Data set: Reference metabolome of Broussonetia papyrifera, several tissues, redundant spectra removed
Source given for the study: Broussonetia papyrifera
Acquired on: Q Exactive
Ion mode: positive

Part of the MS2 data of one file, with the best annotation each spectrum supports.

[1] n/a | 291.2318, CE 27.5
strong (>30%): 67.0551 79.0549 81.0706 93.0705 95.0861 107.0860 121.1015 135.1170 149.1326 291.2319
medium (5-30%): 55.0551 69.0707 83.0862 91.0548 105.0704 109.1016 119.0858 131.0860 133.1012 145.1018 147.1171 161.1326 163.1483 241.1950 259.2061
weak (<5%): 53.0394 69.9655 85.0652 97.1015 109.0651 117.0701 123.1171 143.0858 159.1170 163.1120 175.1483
Composition C19H31O2+; not identified further. Likely class: Fatty Acyls.
Peak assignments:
m/z 53.0394 C4H5+
m/z 55.0551 C4H7+
m/z 67.0551 C5H7+
m/z 69.0707 C5H9+
m/z 79.0549 C6H7+
m/z 81.0706 C6H9+
m/z 83.0862 C6H11+
m/z 85.0652 C5H9O+
m/z 91.0548 C7H7+
m/z 93.0705 C7H9+
m/z 95.0861 C7H11+
m/z 97.1015 C7H13+
m/z 105.0704 C8H9+
m/z 107.0860 C8H11+
m/z 109.0651 C7H9O+
m/z 109.1016 C8H13+
m/z 117.0701 C9H9+
m/z 119.0858 C9H11+
m/z 121.1015 C9H13+
m/z 123.1171 C9H15+
m/z 131.0860 C10H11+
m/z 133.1012 C10H13+
m/z 135.1170 C10H15+
m/z 143.0858 C11H11+
m/z 145.1018 C11H13+
m/z 147.1171 C11H15+
m/z 149.1326 C11H17+
m/z 159.1170 C12H15+
m/z 161.1326 C12H17+
m/z 163.1120 C11H15O+
m/z 163.1483 C12H19+
m/z 175.1483 C13H19+
m/z 241.1950 C18H25+ (loss of CH6O2)
m/z 259.2061 C18H27O+ (loss of CH4O)
m/z 291.2319 C19H31O2+ precursor

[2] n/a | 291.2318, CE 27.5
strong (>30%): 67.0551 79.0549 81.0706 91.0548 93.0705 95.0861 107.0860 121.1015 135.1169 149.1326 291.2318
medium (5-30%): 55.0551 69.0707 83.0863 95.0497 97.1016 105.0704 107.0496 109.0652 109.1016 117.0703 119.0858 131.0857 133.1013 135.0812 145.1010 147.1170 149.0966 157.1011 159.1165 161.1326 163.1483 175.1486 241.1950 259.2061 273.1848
Composition C19H31O2+; not identified further.
Peak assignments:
m/z 55.0551 C4H7+
m/z 67.0551 C5H7+
m/z 69.0707 C5H9+
m/z 79.0549 C6H7+
m/z 81.0706 C6H9+
m/z 83.0863 C6H11+
m/z 91.0548 C7H7+
m/z 93.0705 C7H9+
m/z 95.0497 C6H7O+
m/z 95.0861 C7H11+
m/z 97.1016 C7H13+
m/z 105.0704 C8H9+
m/z 107.0496 C7H7O+
m/z 107.0860 C8H11+
m/z 109.0652 C7H9O+
m/z 109.1016 C8H13+
m/z 117.0703 C9H9+
m/z 119.0858 C9H11+
m/z 121.1015 C9H13+
m/z 131.0857 C10H11+
m/z 133.1013 C10H13+
m/z 135.0812 C9H11O+
m/z 135.1169 C10H15+
m/z 145.1010 C11H13+
m/z 147.1170 C11H15+
m/z 149.0966 C10H13O+
m/z 149.1326 C11H17+
m/z 157.1011 C12H13+
m/z 159.1165 C12H15+
m/z 161.1326 C12H17+
m/z 163.1483 C12H19+
m/z 175.1486 C13H19+
m/z 241.1950 C18H25+ (loss of CH6O2)
m/z 259.2061 C18H27O+ (loss of CH4O)
m/z 291.2318 C19H31O2+ precursor

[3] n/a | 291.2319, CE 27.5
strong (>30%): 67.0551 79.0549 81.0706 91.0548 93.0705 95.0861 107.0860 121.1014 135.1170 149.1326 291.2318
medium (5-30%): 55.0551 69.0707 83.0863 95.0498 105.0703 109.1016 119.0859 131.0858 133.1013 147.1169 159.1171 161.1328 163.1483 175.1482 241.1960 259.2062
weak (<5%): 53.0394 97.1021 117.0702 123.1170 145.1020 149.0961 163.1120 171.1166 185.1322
Composition C19H31O2+; not identified further.
Peak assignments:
m/z 53.0394 C4H5+
m/z 55.0551 C4H7+
m/z 67.0551 C5H7+
m/z 69.0707 C5H9+
m/z 79.0549 C6H7+
m/z 81.0706 C6H9+
m/z 83.0863 C6H11+
m/z 91.0548 C7H7+
m/z 93.0705 C7H9+
m/z 95.0498 C6H7O+
m/z 95.0861 C7H11+
m/z 97.1021 C7H13+
m/z 105.0703 C8H9+
m/z 107.0860 C8H11+
m/z 109.1016 C8H13+
m/z 117.0702 C9H9+
m/z 119.0859 C9H11+
m/z 121.1014 C9H13+
m/z 123.1170 C9H15+
m/z 131.0858 C10H11+
m/z 133.1013 C10H13+
m/z 135.1170 C10H15+
m/z 145.1020 C11H13+
m/z 147.1169 C11H15+
m/z 149.0961 C10H13O+
m/z 149.1326 C11H17+
m/z 159.1171 C12H15+
m/z 161.1328 C12H17+
m/z 163.1483 C12H19+
m/z 175.1482 C13H19+
m/z 241.1960 C18H25+ (loss of CH6O2)
m/z 259.2062 C18H27O+ (loss of CH4O)
m/z 291.2318 C19H31O2+ precursor

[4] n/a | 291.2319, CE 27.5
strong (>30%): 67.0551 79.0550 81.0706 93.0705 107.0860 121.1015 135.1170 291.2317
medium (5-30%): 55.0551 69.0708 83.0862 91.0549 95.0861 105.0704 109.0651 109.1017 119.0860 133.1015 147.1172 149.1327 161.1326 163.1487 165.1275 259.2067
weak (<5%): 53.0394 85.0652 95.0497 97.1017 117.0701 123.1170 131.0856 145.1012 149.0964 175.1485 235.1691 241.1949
Composition C19H31O2+; not identified further. Likely class: Fatty Acyls.
Peak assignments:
m/z 53.0394 C4H5+
m/z 55.0551 C4H7+
m/z 67.0551 C5H7+
m/z 69.0708 C5H9+
m/z 79.0550 C6H7+
m/z 81.0706 C6H9+
m/z 83.0862 C6H11+
m/z 85.0652 C5H9O+
m/z 91.0549 C7H7+
m/z 93.0705 C7H9+
m/z 95.0497 C6H7O+
m/z 95.0861 C7H11+
m/z 97.1017 C7H13+
m/z 105.0704 C8H9+
m/z 107.0860 C8H11+
m/z 109.0651 C7H9O+
m/z 109.1017 C8H13+
m/z 117.0701 C9H9+
m/z 119.0860 C9H11+
m/z 121.1015 C9H13+
m/z 123.1170 C9H15+
m/z 131.0856 C10H11+
m/z 133.1015 C10H13+
m/z 135.1170 C10H15+
m/z 145.1012 C11H13+
m/z 147.1172 C11H15+
m/z 149.0964 C10H13O+
m/z 149.1327 C11H17+
m/z 161.1326 C12H17+
m/z 163.1487 C12H19+
m/z 165.1275 C11H17O+
m/z 175.1485 C13H19+
m/z 235.1691 C15H23O2+ (loss of C4H8)
m/z 241.1949 C18H25+ (loss of CH6O2)
m/z 259.2067 C18H27O+ (loss of CH4O)
m/z 291.2317 C19H31O2+ precursor

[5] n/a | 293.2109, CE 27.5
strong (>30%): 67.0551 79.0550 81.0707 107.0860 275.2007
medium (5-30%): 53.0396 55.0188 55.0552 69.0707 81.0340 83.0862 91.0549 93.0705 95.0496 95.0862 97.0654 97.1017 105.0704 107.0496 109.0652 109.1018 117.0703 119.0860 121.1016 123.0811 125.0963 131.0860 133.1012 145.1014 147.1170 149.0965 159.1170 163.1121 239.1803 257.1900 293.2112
Composition C18H29O3+; not identified further. Likely class: Fatty Acyls.
Peak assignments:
m/z 53.0396 C4H5+
m/z 55.0188 C3H3O+
m/z 55.0552 C4H7+
m/z 67.0551 C5H7+
m/z 69.0707 C5H9+
m/z 79.0550 C6H7+
m/z 81.0340 C5H5O+
m/z 81.0707 C6H9+
m/z 83.0862 C6H11+
m/z 91.0549 C7H7+
m/z 93.0705 C7H9+
m/z 95.0496 C6H7O+
m/z 95.0862 C7H11+
m/z 97.0654 C6H9O+
m/z 97.1017 C7H13+
m/z 105.0704 C8H9+
m/z 107.0496 C7H7O+
m/z 107.0860 C8H11+
m/z 109.0652 C7H9O+
m/z 109.1018 C8H13+
m/z 117.0703 C9H9+
m/z 119.0860 C9H11+
m/z 121.1016 C9H13+
m/z 123.0811 C8H11O+
m/z 125.0963 C8H13O+
m/z 131.0860 C10H11+
m/z 133.1012 C10H13+
m/z 145.1014 C11H13+
m/z 147.1170 C11H15+
m/z 149.0965 C10H13O+
m/z 159.1170 C12H15+
m/z 163.1121 C11H15O+
m/z 239.1803 C18H23+ (loss of 3 H2O)
m/z 257.1900 C18H25O+ (loss of 2 H2O)
m/z 275.2007 C18H27O2+ (loss of H2O)
m/z 293.2112 C18H29O3+ precursor

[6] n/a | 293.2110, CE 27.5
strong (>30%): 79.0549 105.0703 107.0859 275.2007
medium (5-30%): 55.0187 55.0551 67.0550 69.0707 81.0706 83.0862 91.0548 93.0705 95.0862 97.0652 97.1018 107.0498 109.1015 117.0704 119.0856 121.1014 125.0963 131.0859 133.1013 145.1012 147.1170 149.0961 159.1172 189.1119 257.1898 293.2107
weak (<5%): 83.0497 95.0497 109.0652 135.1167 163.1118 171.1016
Composition C18H29O3+; not identified further. Likely class: Fatty Acyls.
Peak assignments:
m/z 55.0187 C3H3O+
m/z 55.0551 C4H7+
m/z 67.0550 C5H7+
m/z 69.0707 C5H9+
m/z 79.0549 C6H7+
m/z 81.0706 C6H9+
m/z 83.0497 C5H7O+
m/z 83.0862 C6H11+
m/z 91.0548 C7H7+
m/z 93.0705 C7H9+
m/z 95.0497 C6H7O+
m/z 95.0862 C7H11+
m/z 97.0652 C6H9O+
m/z 97.1018 C7H13+
m/z 105.0703 C8H9+
m/z 107.0498 C7H7O+
m/z 107.0859 C8H11+
m/z 109.0652 C7H9O+
m/z 109.1015 C8H13+
m/z 117.0704 C9H9+
m/z 119.0856 C9H11+
m/z 121.1014 C9H13+
m/z 125.0963 C8H13O+
m/z 131.0859 C10H11+
m/z 133.1013 C10H13+
m/z 135.1167 C10H15+
m/z 145.1012 C11H13+
m/z 147.1170 C11H15+
m/z 149.0961 C10H13O+
m/z 159.1172 C12H15+
m/z 163.1118 C11H15O+
m/z 171.1016 C9H15O3+
m/z 257.1898 C18H25O+ (loss of 2 H2O)
m/z 275.2007 C18H27O2+ (loss of H2O)
m/z 293.2107 C18H29O3+ precursor

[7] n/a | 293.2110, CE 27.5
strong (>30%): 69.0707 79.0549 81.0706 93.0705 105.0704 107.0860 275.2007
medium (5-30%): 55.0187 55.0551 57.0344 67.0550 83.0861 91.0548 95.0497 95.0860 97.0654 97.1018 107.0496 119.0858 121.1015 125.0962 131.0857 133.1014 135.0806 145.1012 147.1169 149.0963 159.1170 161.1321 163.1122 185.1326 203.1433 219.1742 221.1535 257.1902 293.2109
Likely formula C18H28O3 ([M+H]+, ion C18H29O3+).
Peak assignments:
m/z 55.0187 C3H3O+
m/z 55.0551 C4H7+
m/z 57.0344 C3H5O+
m/z 67.0550 C5H7+
m/z 69.0707 C5H9+
m/z 79.0549 C6H7+
m/z 81.0706 C6H9+
m/z 83.0861 C6H11+
m/z 91.0548 C7H7+
m/z 93.0705 C7H9+
m/z 95.0497 C6H7O+
m/z 95.0860 C7H11+
m/z 97.0654 C6H9O+
m/z 97.1018 C7H13+
m/z 105.0704 C8H9+
m/z 107.0496 C7H7O+
m/z 107.0860 C8H11+
m/z 119.0858 C9H11+
m/z 121.1015 C9H13+
m/z 125.0962 C8H13O+
m/z 131.0857 C10H11+
m/z 133.1014 C10H13+
m/z 135.0806 C9H11O+
m/z 145.1012 C11H13+
m/z 147.1169 C11H15+
m/z 149.0963 C10H13O+
m/z 159.1170 C12H15+
m/z 161.1321 C12H17+
m/z 163.1122 C11H15O+
m/z 203.1433 C14H19O+ (loss of C4H10O2)
m/z 219.1742 C15H23O+ (loss of C3H6O2)
m/z 221.1535 C14H21O2+ (loss of C4H8O)
m/z 257.1902 C18H25O+ (loss of 2 H2O)
m/z 275.2007 C18H27O2+ (loss of H2O)
m/z 293.2109 C18H29O3+ precursor

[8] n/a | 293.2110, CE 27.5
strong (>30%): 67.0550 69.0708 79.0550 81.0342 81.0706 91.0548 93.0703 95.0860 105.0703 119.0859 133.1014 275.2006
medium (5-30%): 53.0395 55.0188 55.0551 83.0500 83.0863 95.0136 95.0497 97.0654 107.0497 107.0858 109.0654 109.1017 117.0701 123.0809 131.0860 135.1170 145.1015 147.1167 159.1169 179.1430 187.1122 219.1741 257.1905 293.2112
Composition C18H29O3+; not identified further. Likely class: Fatty Acyls.
Peak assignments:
m/z 53.0395 C4H5+
m/z 55.0188 C3H3O+
m/z 55.0551 C4H7+
m/z 67.0550 C5H7+
m/z 69.0708 C5H9+
m/z 79.0550 C6H7+
m/z 81.0342 C5H5O+
m/z 81.0706 C6H9+
m/z 83.0500 C5H7O+
m/z 83.0863 C6H11+
m/z 91.0548 C7H7+
m/z 93.0703 C7H9+
m/z 95.0136 C5H3O2+
m/z 95.0497 C6H7O+
m/z 95.0860 C7H11+
m/z 97.0654 C6H9O+
m/z 105.0703 C8H9+
m/z 107.0497 C7H7O+
m/z 107.0858 C8H11+
m/z 109.0654 C7H9O+
m/z 109.1017 C8H13+
m/z 117.0701 C9H9+
m/z 119.0859 C9H11+
m/z 123.0809 C8H11O+
m/z 131.0860 C10H11+
m/z 133.1014 C10H13+
m/z 135.1170 C10H15+
m/z 145.1015 C11H13+
m/z 147.1167 C11H15+
m/z 159.1169 C12H15+
m/z 179.1430 C12H19O+
m/z 219.1741 C15H23O+ (loss of C3H6O2)
m/z 257.1905 C18H25O+ (loss of 2 H2O)
m/z 275.2006 C18H27O2+ (loss of H2O)
m/z 293.2112 C18H29O3+ precursor

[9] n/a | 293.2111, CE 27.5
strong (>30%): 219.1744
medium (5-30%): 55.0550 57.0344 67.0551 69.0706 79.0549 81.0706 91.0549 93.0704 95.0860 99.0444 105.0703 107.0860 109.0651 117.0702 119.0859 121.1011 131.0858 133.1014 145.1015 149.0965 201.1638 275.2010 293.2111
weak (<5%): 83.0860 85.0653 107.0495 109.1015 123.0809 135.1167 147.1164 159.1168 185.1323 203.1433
Composition C18H29O3+; not identified further.
Peak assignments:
m/z 55.0550 C4H7+
m/z 57.0344 C3H5O+
m/z 67.0551 C5H7+
m/z 69.0706 C5H9+
m/z 79.0549 C6H7+
m/z 81.0706 C6H9+
m/z 83.0860 C6H11+
m/z 91.0549 C7H7+
m/z 93.0704 C7H9+
m/z 95.0860 C7H11+
m/z 99.0444 C5H7O2+
m/z 105.0703 C8H9+
m/z 107.0860 C8H11+
m/z 109.0651 C7H9O+
m/z 109.1015 C8H13+
m/z 117.0702 C9H9+
m/z 119.0859 C9H11+
m/z 121.1011 C9H13+
m/z 131.0858 C10H11+
m/z 133.1014 C10H13+
m/z 135.1167 C10H15+
m/z 145.1015 C11H13+
m/z 149.0965 C10H13O+
m/z 159.1168 C12H15+
m/z 201.1638 C15H21+ (loss of C3H8O3)
m/z 219.1744 C15H23O+ (loss of C3H6O2)
m/z 275.2010 C18H27O2+ (loss of H2O)
m/z 293.2111 C18H29O3+ precursor

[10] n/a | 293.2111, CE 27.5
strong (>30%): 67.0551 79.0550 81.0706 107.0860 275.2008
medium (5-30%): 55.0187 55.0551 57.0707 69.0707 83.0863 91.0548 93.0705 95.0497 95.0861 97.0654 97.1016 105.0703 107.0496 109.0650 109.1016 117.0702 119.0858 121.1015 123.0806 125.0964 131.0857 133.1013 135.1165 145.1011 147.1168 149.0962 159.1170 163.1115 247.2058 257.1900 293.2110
Composition C18H29O3+; not identified further. Likely class: Fatty Acyls.
Peak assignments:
m/z 55.0187 C3H3O+
m/z 55.0551 C4H7+
m/z 57.0707 C4H9+
m/z 67.0551 C5H7+
m/z 69.0707 C5H9+
m/z 79.0550 C6H7+
m/z 81.0706 C6H9+
m/z 83.0863 C6H11+
m/z 91.0548 C7H7+
m/z 93.0705 C7H9+
m/z 95.0497 C6H7O+
m/z 95.0861 C7H11+
m/z 97.0654 C6H9O+
m/z 97.1016 C7H13+
m/z 105.0703 C8H9+
m/z 107.0496 C7H7O+
m/z 107.0860 C8H11+
m/z 109.0650 C7H9O+
m/z 109.1016 C8H13+
m/z 117.0702 C9H9+
m/z 119.0858 C9H11+
m/z 121.1015 C9H13+
m/z 123.0806 C8H11O+
m/z 125.0964 C8H13O+
m/z 131.0857 C10H11+
m/z 133.1013 C10H13+
m/z 135.1165 C10H15+
m/z 145.1011 C11H13+
m/z 147.1168 C11H15+
m/z 149.0962 C10H13O+
m/z 159.1170 C12H15+
m/z 163.1115 C11H15O+
m/z 247.2058 C17H27O+ (loss of CH2O2)
m/z 257.1900 C18H25O+ (loss of 2 H2O)
m/z 275.2008 C18H27O2+ (loss of H2O)
m/z 293.2110 C18H29O3+ precursor

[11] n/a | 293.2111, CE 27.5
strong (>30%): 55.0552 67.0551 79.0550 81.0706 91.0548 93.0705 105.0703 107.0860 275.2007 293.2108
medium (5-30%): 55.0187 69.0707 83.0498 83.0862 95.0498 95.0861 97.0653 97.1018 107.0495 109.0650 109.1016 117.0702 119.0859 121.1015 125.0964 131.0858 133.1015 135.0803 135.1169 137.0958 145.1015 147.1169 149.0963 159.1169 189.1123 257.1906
Composition C18H29O3+; not identified further. Likely class: Fatty Acyls.
Peak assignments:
m/z 55.0187 C3H3O+
m/z 55.0552 C4H7+
m/z 67.0551 C5H7+
m/z 69.0707 C5H9+
m/z 79.0550 C6H7+
m/z 81.0706 C6H9+
m/z 83.0498 C5H7O+
m/z 83.0862 C6H11+
m/z 91.0548 C7H7+
m/z 93.0705 C7H9+
m/z 95.0498 C6H7O+
m/z 95.0861 C7H11+
m/z 97.0653 C6H9O+
m/z 97.1018 C7H13+
m/z 105.0703 C8H9+
m/z 107.0495 C7H7O+
m/z 107.0860 C8H11+
m/z 109.0650 C7H9O+
m/z 109.1016 C8H13+
m/z 117.0702 C9H9+
m/z 119.0859 C9H11+
m/z 121.1015 C9H13+
m/z 125.0964 C8H13O+
m/z 131.0858 C10H11+
m/z 133.1015 C10H13+
m/z 135.0803 C9H11O+
m/z 135.1169 C10H15+
m/z 137.0958 C9H13O+
m/z 145.1015 C11H13+
m/z 147.1169 C11H15+
m/z 149.0963 C10H13O+
m/z 159.1169 C12H15+
m/z 257.1906 C18H25O+ (loss of 2 H2O)
m/z 275.2007 C18H27O2+ (loss of H2O)
m/z 293.2108 C18H29O3+ precursor

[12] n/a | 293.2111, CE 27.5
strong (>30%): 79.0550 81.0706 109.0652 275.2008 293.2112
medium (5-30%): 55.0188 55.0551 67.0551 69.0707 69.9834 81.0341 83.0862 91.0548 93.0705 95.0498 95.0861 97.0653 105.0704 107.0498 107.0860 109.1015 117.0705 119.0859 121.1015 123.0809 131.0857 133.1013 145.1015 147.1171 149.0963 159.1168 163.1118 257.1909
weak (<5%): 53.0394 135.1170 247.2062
Composition C18H29O3+; not identified further. Likely class: Fatty Acyls.
Peak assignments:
m/z 53.0394 C4H5+
m/z 55.0188 C3H3O+
m/z 55.0551 C4H7+
m/z 67.0551 C5H7+
m/z 69.0707 C5H9+
m/z 79.0550 C6H7+
m/z 81.0341 C5H5O+
m/z 81.0706 C6H9+
m/z 83.0862 C6H11+
m/z 91.0548 C7H7+
m/z 93.0705 C7H9+
m/z 95.0498 C6H7O+
m/z 95.0861 C7H11+
m/z 97.0653 C6H9O+
m/z 105.0704 C8H9+
m/z 107.0498 C7H7O+
m/z 107.0860 C8H11+
m/z 109.0652 C7H9O+
m/z 109.1015 C8H13+
m/z 117.0705 C9H9+
m/z 119.0859 C9H11+
m/z 121.1015 C9H13+
m/z 123.0809 C8H11O+
m/z 131.0857 C10H11+
m/z 133.1013 C10H13+
m/z 135.1170 C10H15+
m/z 145.1015 C11H13+
m/z 147.1171 C11H15+
m/z 149.0963 C10H13O+
m/z 159.1168 C12H15+
m/z 163.1118 C11H15O+
m/z 247.2062 C17H27O+ (loss of CH2O2)
m/z 257.1909 C18H25O+ (loss of 2 H2O)
m/z 275.2008 C18H27O2+ (loss of H2O)
m/z 293.2112 C18H29O3+ precursor

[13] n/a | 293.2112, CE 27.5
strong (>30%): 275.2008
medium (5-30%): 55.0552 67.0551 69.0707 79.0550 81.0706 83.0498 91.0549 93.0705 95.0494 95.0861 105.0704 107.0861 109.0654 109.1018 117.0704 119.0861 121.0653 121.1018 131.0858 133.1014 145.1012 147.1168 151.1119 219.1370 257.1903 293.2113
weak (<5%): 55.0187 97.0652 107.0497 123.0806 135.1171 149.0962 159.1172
Likely formula C18H28O3 ([M+H]+, ion C18H29O3+).
Peak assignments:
m/z 55.0552 C4H7+
m/z 67.0551 C5H7+
m/z 69.0707 C5H9+
m/z 79.0550 C6H7+
m/z 81.0706 C6H9+
m/z 83.0498 C5H7O+
m/z 91.0549 C7H7+
m/z 93.0705 C7H9+
m/z 95.0494 C6H7O+
m/z 95.0861 C7H11+
m/z 105.0704 C8H9+
m/z 107.0497 C7H7O+
m/z 107.0861 C8H11+
m/z 109.0654 C7H9O+
m/z 109.1018 C8H13+
m/z 117.0704 C9H9+
m/z 119.0861 C9H11+
m/z 121.0653 C8H9O+
m/z 121.1018 C9H13+
m/z 131.0858 C10H11+
m/z 133.1014 C10H13+
m/z 145.1012 C11H13+
m/z 147.1168 C11H15+
m/z 151.1119 C10H15O+
m/z 159.1172 C12H15+
m/z 257.1903 C18H25O+ (loss of 2 H2O)
m/z 275.2008 C18H27O2+ (loss of H2O)
m/z 293.2113 C18H29O3+ precursor

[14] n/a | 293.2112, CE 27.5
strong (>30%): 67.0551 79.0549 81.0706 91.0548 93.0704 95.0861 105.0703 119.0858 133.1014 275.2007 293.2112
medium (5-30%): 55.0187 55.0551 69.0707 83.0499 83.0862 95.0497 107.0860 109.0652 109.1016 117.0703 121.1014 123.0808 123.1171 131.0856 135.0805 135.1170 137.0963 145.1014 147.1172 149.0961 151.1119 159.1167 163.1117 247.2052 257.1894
Composition C18H29O3+; not identified further. Likely class: Fatty Acyls.
Peak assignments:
m/z 55.0187 C3H3O+
m/z 55.0551 C4H7+
m/z 67.0551 C5H7+
m/z 69.0707 C5H9+
m/z 79.0549 C6H7+
m/z 81.0706 C6H9+
m/z 83.0499 C5H7O+
m/z 83.0862 C6H11+
m/z 91.0548 C7H7+
m/z 93.0704 C7H9+
m/z 95.0497 C6H7O+
m/z 95.0861 C7H11+
m/z 105.0703 C8H9+
m/z 107.0860 C8H11+
m/z 109.0652 C7H9O+
m/z 109.1016 C8H13+
m/z 117.0703 C9H9+
m/z 119.0858 C9H11+
m/z 121.1014 C9H13+
m/z 123.0808 C8H11O+
m/z 123.1171 C9H15+
m/z 131.0856 C10H11+
m/z 133.1014 C10H13+
m/z 135.0805 C9H11O+
m/z 135.1170 C10H15+
m/z 137.0963 C9H13O+
m/z 145.1014 C11H13+
m/z 147.1172 C11H15+
m/z 149.0961 C10H13O+
m/z 151.1119 C10H15O+
m/z 159.1167 C12H15+
m/z 163.1117 C11H15O+
m/z 275.2007 C18H27O2+ (loss of H2O)
m/z 293.2112 C18H29O3+ precursor

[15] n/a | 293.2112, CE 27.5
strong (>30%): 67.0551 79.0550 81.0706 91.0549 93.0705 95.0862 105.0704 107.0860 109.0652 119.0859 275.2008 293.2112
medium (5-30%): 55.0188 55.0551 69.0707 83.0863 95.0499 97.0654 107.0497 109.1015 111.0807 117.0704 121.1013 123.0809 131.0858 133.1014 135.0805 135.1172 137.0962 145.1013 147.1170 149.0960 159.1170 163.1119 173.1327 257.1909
Composition C18H29O3+; not identified further.
Peak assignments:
m/z 55.0188 C3H3O+
m/z 55.0551 C4H7+
m/z 67.0551 C5H7+
m/z 69.0707 C5H9+
m/z 79.0550 C6H7+
m/z 81.0706 C6H9+
m/z 83.0863 C6H11+
m/z 91.0549 C7H7+
m/z 93.0705 C7H9+
m/z 95.0499 C6H7O+
m/z 95.0862 C7H11+
m/z 97.0654 C6H9O+
m/z 105.0704 C8H9+
m/z 107.0497 C7H7O+
m/z 107.0860 C8H11+
m/z 109.0652 C7H9O+
m/z 109.1015 C8H13+
m/z 111.0807 C7H11O+
m/z 117.0704 C9H9+
m/z 119.0859 C9H11+
m/z 121.1013 C9H13+
m/z 123.0809 C8H11O+
m/z 131.0858 C10H11+
m/z 133.1014 C10H13+
m/z 135.0805 C9H11O+
m/z 135.1172 C10H15+
m/z 137.0962 C9H13O+
m/z 145.1013 C11H13+
m/z 147.1170 C11H15+
m/z 149.0960 C10H13O+
m/z 159.1170 C12H15+
m/z 163.1119 C11H15O+
m/z 173.1327 C13H17+
m/z 257.1909 C18H25O+ (loss of 2 H2O)
m/z 275.2008 C18H27O2+ (loss of H2O)
m/z 293.2112 C18H29O3+ precursor

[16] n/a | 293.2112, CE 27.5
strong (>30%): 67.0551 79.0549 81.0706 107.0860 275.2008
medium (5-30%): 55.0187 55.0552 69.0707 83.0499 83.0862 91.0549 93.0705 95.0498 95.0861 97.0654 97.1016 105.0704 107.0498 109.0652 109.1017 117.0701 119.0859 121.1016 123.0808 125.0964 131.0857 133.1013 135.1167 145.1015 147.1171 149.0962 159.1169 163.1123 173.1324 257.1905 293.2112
Composition C18H29O3+; not identified further.
Peak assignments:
m/z 55.0187 C3H3O+
m/z 55.0552 C4H7+
m/z 67.0551 C5H7+
m/z 69.0707 C5H9+
m/z 79.0549 C6H7+
m/z 81.0706 C6H9+
m/z 83.0499 C5H7O+
m/z 83.0862 C6H11+
m/z 91.0549 C7H7+
m/z 93.0705 C7H9+
m/z 95.0498 C6H7O+
m/z 95.0861 C7H11+
m/z 97.0654 C6H9O+
m/z 97.1016 C7H13+
m/z 105.0704 C8H9+
m/z 107.0498 C7H7O+
m/z 107.0860 C8H11+
m/z 109.0652 C7H9O+
m/z 109.1017 C8H13+
m/z 117.0701 C9H9+
m/z 119.0859 C9H11+
m/z 121.1016 C9H13+
m/z 123.0808 C8H11O+
m/z 125.0964 C8H13O+
m/z 131.0857 C10H11+
m/z 133.1013 C10H13+
m/z 135.1167 C10H15+
m/z 145.1015 C11H13+
m/z 147.1171 C11H15+
m/z 149.0962 C10H13O+
m/z 159.1169 C12H15+
m/z 163.1123 C11H15O+
m/z 173.1324 C13H17+
m/z 257.1905 C18H25O+ (loss of 2 H2O)
m/z 275.2008 C18H27O2+ (loss of H2O)
m/z 293.2112 C18H29O3+ precursor

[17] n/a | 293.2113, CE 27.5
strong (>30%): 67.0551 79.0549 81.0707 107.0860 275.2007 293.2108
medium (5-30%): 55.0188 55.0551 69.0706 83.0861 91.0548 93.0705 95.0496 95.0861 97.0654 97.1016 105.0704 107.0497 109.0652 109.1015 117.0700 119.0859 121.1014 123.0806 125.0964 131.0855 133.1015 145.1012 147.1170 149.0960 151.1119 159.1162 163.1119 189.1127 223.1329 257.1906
Composition C18H29O3+; not identified further. Likely class: Fatty Acyls.
Peak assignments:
m/z 55.0188 C3H3O+
m/z 55.0551 C4H7+
m/z 67.0551 C5H7+
m/z 69.0706 C5H9+
m/z 79.0549 C6H7+
m/z 81.0707 C6H9+
m/z 83.0861 C6H11+
m/z 91.0548 C7H7+
m/z 93.0705 C7H9+
m/z 95.0496 C6H7O+
m/z 95.0861 C7H11+
m/z 97.0654 C6H9O+
m/z 97.1016 C7H13+
m/z 105.0704 C8H9+
m/z 107.0497 C7H7O+
m/z 107.0860 C8H11+
m/z 109.0652 C7H9O+
m/z 109.1015 C8H13+
m/z 117.0700 C9H9+
m/z 119.0859 C9H11+
m/z 121.1014 C9H13+
m/z 123.0806 C8H11O+
m/z 125.0964 C8H13O+
m/z 131.0855 C10H11+
m/z 133.1015 C10H13+
m/z 145.1012 C11H13+
m/z 147.1170 C11H15+
m/z 149.0960 C10H13O+
m/z 151.1119 C10H15O+
m/z 163.1119 C11H15O+
m/z 223.1329 C13H19O3+ (loss of C5H10)
m/z 257.1906 C18H25O+ (loss of 2 H2O)
m/z 275.2007 C18H27O2+ (loss of H2O)
m/z 293.2108 C18H29O3+ precursor

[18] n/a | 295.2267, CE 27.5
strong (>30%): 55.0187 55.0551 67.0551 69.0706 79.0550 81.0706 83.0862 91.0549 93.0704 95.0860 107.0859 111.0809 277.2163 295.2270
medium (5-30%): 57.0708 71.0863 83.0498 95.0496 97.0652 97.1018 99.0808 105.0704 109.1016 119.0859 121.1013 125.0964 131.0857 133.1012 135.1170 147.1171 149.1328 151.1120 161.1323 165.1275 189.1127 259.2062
Composition C18H31O3+; not identified further.
Peak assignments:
m/z 55.0187 C3H3O+
m/z 55.0551 C4H7+
m/z 57.0708 C4H9+
m/z 67.0551 C5H7+
m/z 69.0706 C5H9+
m/z 71.0863 C5H11+
m/z 79.0550 C6H7+
m/z 81.0706 C6H9+
m/z 83.0498 C5H7O+
m/z 83.0862 C6H11+
m/z 91.0549 C7H7+
m/z 93.0704 C7H9+
m/z 95.0496 C6H7O+
m/z 95.0860 C7H11+
m/z 97.0652 C6H9O+
m/z 97.1018 C7H13+
m/z 99.0808 C6H11O+
m/z 105.0704 C8H9+
m/z 107.0859 C8H11+
m/z 109.1016 C8H13+
m/z 111.0809 C7H11O+
m/z 119.0859 C9H11+
m/z 121.1013 C9H13+
m/z 125.0964 C8H13O+
m/z 131.0857 C10H11+
m/z 133.1012 C10H13+
m/z 135.1170 C10H15+
m/z 147.1171 C11H15+
m/z 149.1328 C11H17+
m/z 151.1120 C10H15O+
m/z 161.1323 C12H17+
m/z 165.1275 C11H17O+
m/z 259.2062 C18H27O+ (loss of 2 H2O)
m/z 277.2163 C18H29O2+ (loss of H2O)
m/z 295.2270 C18H31O3+ precursor
